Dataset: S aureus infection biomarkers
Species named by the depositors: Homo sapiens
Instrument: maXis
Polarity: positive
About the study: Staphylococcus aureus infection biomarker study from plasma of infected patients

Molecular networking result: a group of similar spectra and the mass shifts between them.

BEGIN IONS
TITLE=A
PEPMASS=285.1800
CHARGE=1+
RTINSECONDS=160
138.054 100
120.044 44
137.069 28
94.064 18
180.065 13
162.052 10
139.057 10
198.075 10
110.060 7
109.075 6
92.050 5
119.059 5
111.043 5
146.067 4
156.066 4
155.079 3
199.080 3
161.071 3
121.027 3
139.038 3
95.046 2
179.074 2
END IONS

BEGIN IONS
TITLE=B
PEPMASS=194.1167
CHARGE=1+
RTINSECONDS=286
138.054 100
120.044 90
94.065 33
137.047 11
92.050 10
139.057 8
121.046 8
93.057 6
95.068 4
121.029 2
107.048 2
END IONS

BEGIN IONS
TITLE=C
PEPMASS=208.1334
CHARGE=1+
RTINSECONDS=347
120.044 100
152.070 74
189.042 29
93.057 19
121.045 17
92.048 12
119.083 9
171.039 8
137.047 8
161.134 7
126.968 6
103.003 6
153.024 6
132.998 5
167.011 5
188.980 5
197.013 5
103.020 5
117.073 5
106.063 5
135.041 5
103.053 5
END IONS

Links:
B to C: +14.017, +CH2
B to A: +91.063, +C3H9NO2

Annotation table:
B: Neutral formula C11H15NO2 ([M+H]+); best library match Butyl 4-aminobenzoate, SMILES CCCCOC(=O)c1ccc(N)cc1.
C: The ion is C12H18NO2+.
A: Neutral formula C14H24N2O4 ([M+H]+); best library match Oseltamivir carboxylate, SMILES CCC(CC)OC1C=C(C(=O)O)CC(N)C1NC(C)=O. Belongs to Organic acids and derivatives > Carboxylic acids and derivatives.
